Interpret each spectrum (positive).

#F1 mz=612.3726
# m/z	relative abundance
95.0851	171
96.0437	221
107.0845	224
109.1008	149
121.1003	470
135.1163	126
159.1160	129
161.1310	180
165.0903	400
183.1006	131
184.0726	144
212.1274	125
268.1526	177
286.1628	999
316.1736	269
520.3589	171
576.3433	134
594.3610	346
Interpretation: Composition C32H54NO10+; not identified further. Confidence 0.98. tR 302 s.
Assigned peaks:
- 594.3610 C32H52NO9+ loss of H2O
- 520.3589 C30H50NO6+ loss of C2H4O4
- 316.1736 C15H26NO6+
- 286.1628 C14H24NO5+
- 268.1526 C14H22NO4+
- 212.1274 C11H18NO3+
- 184.0726 C9H12O4+•
- 183.1006 C10H15O3+
- 165.0903 C10H13O2+
- 161.1310 C12H17+
- 159.1160 C12H15+
- 135.1163 C10H15+
- 121.1003 C9H13+
- 109.1008 C8H13+
- 107.0845 C8H11+
- 96.0437 C5H6NO+
- 95.0851 C7H11+

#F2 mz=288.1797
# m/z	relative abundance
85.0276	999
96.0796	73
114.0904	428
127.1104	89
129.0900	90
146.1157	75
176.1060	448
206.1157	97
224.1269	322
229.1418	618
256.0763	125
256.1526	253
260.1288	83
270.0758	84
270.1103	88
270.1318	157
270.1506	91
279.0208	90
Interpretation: acylcarnitine; CAR 7:1;O; C14H25NO5; [M+H]+. tR 328 s.
Assigned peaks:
- 256.1526 C13H22NO4+ loss of CH4O
- 229.1418 C12H21O4+ loss of C2H5NO
- 224.1269 C12H18NO3+ loss of C2H8O2
- 206.1157 C12H16NO2+ loss of C2H10O3
- 176.1060 C11H14NO+ loss of C3H12O4
- 146.1157 C7H16NO2+ loss of C7H10O3
- 129.0900 C7H13O2+ loss of C7H13NO3
- 127.1104 C8H15O+ loss of C6H11NO4
- 114.0904 C6H12NO+ loss of C8H14O4
- 96.0796 C6H10N+ loss of C8H16O5
- 85.0276 C4H5O2+

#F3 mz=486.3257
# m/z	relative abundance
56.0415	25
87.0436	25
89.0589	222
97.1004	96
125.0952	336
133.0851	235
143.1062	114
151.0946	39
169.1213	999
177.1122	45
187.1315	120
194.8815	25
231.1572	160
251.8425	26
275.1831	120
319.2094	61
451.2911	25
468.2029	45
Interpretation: C22H48NO10+; most likely C22H44O10 as [M+NH4]+. No structure assigned. Confidence 0.98. tR 338 s.
Assigned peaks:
- 231.1572 C12H23O4+
- 187.1315 C10H19O3+
- 169.1213 C10H17O2+
- 143.1062 C8H15O2+
- 133.0851 C6H13O3+
- 125.0952 C8H13O+
- 97.1004 C7H13+
- 89.0589 C4H9O2+

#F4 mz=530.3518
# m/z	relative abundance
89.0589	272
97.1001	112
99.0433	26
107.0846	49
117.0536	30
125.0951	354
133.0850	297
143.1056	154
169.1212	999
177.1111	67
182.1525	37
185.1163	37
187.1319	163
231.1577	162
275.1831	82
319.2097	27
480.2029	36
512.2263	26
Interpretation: C24H52NO11+; most likely C24H48O11 as [M+NH4]+. No structure assigned. Confidence 0.97. tR 345 s.
Assigned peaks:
- 275.1831 C14H27O5+
- 231.1577 C12H23O4+
- 187.1319 C10H19O3+
- 177.1111 C8H17O4+
- 169.1212 C10H17O2+
- 143.1056 C8H15O2+
- 133.0850 C6H13O3+
- 125.0951 C8H13O+
- 107.0846 C8H11+
- 97.1001 C7H13+
- 89.0589 C4H9O2+

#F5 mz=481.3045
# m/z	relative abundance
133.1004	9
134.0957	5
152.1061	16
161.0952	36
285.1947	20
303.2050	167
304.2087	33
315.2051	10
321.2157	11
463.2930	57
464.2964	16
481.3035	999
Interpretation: Tentative composition C29H41N2O4+. Confidence 0.80. tR 366 s.
Structure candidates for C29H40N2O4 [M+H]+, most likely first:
- CCC1C(C)CC2C1C=CC1C3CC=CC(=O)NCCCC4NC(=O)C(=C4O)C(=O)CCC3CC12 (in silico): 0.13
- other: 0.87
Assigned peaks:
- 481.3035 C29H41N2O4+ precursor
- 463.2930 C29H39N2O3+ loss of H2O
- 321.2157 C18H29N2O3+ loss of C11H12O
- 315.2051 C19H27N2O2+ loss of C10H14O2
- 303.2050 C18H27N2O2+ loss of C11H14O2
- 285.1947 C18H25N2O+ loss of C11H16O3
- 161.0952 C11H13O+
- 152.1061 C9H14NO+
- 133.1004 C10H13+

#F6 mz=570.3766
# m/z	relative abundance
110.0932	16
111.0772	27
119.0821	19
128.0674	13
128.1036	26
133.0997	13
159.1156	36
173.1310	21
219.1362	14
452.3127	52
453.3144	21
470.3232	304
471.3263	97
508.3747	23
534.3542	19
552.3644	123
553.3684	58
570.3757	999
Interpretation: Composition C34H52NO6+; not identified further. Confidence 0.93. tR 383 s.
Assigned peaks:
- 570.3757 C34H52NO6+ precursor
- 552.3644 C34H50NO5+ loss of H2O
- 534.3542 C34H48NO4+ loss of 2 H2O
- 508.3747 C33H50NO3+ loss of CH2O3
- 470.3232 C29H44NO4+ loss of C5H8O2
- 452.3127 C29H42NO3+ loss of C5H10O3
- 219.1362 C14H19O2+
- 173.1310 C13H17+
- 159.1156 C12H15+
- 133.0997 C10H13+

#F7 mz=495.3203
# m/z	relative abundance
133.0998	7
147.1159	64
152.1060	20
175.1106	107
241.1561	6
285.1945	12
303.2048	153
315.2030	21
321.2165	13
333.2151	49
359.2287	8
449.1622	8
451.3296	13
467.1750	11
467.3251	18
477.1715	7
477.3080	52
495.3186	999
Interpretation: Composition C30H43N2O4+; not identified further. Confidence 0.97. tR 394 s.
Assigned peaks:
- 495.3186 C30H43N2O4+ precursor
- 477.3080 C30H41N2O3+ loss of H2O
- 467.3251 C29H43N2O3+ loss of CO
- 451.3296 C29H43N2O2+ loss of CO2
- 333.2151 C19H29N2O3+ loss of C11H14O
- 303.2048 C18H27N2O2+ loss of C12H16O2
- 285.1945 C18H25N2O+
- 241.1561 C17H21O+
- 175.1106 C12H15O+
- 152.1060 C9H14NO+
- 147.1159 C11H15+
- 133.0998 C10H13+

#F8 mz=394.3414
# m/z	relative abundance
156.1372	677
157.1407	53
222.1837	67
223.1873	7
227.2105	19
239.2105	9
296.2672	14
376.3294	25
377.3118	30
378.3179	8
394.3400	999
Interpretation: C23H44N3O2+; most likely C23H43N3O2 as [M+H]+. No structure assigned. Confidence 0.90. tR 405 s.
Assigned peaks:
- 394.3400 C23H44N3O2+ precursor
- 222.1837 C14H24NO+ loss of C9H20N2O
- 156.1372 C9H18NO+

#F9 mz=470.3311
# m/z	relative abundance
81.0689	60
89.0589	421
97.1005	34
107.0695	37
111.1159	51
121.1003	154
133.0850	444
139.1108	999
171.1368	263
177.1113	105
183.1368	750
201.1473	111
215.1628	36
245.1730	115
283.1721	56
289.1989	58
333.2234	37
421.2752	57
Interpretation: C22H48NO9+; most likely C22H44O9 as [M+NH4]+. No structure assigned. Confidence 0.99. tR 446 s.
Assigned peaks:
- 245.1730 C13H25O4+
- 201.1473 C11H21O3+
- 183.1368 C11H19O2+
- 177.1113 C8H17O4+
- 171.1368 C10H19O2+
- 139.1108 C9H15O+
- 133.0850 C6H13O3+
- 121.1003 C9H13+
- 111.1159 C8H15+
- 89.0589 C4H9O2+
- 81.0689 C6H9+

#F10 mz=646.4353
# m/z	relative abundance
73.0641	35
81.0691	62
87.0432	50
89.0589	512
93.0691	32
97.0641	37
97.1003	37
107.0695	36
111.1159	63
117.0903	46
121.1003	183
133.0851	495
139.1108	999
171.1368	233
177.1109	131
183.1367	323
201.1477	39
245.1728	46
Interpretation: C30H64NO13+; most likely C30H60O13 as [M+NH4]+. No structure assigned. Likely class: Fatty Acyls. Confidence 1.00. tR 458 s.
Assigned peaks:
- 245.1728 C13H25O4+
- 183.1367 C11H19O2+
- 177.1109 C8H17O4+
- 171.1368 C10H19O2+
- 139.1108 C9H15O+
- 133.0851 C6H13O3+
- 121.1003 C9H13+
- 117.0903 C6H13O2+
- 111.1159 C8H15+
- 89.0589 C4H9O2+
- 87.0432 C4H7O2+
- 81.0691 C6H9+

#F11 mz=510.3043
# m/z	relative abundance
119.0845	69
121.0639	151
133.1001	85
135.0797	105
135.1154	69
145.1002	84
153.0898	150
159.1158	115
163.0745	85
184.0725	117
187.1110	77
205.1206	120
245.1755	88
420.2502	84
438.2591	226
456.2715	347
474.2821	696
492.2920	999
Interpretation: Composition C27H44NO8+; not identified further. Confidence 1.00. tR 463 s.
Assigned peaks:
- 492.2920 C27H42NO7+ loss of H2O
- 474.2821 C27H40NO6+ loss of 2 H2O
- 456.2715 C27H38NO5+ loss of 3 H2O
- 438.2591 C24H38O7+•
- 420.2502 C27H34NO3+ loss of H10O5
- 205.1206 C13H17O2+
- 187.1110 C13H15O+
- 184.0725 C9H12O4+•
- 163.0745 C10H11O2+
- 159.1158 C12H15+
- 153.0898 C9H13O2+
- 145.1002 C11H13+
- 135.1154 C10H15+
- 135.0797 C9H11O+
- 133.1001 C10H13+
- 121.0639 C8H9O+
- 119.0845 C9H11+

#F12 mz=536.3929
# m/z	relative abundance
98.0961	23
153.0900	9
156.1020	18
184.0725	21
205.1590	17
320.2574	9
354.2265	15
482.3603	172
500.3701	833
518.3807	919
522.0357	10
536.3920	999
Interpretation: Composition C31H54NO6+; not identified further. Confidence 0.99. tR 494 s.
Assigned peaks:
- 536.3920 C31H54NO6+ precursor
- 518.3807 C31H52NO5+ loss of H2O
- 500.3701 C31H50NO4+ loss of 2 H2O
- 482.3603 C31H48NO3+ loss of 3 H2O

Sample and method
Source given for the study: environmental samples
Acquired on: LTQ Orbitrap Elite
This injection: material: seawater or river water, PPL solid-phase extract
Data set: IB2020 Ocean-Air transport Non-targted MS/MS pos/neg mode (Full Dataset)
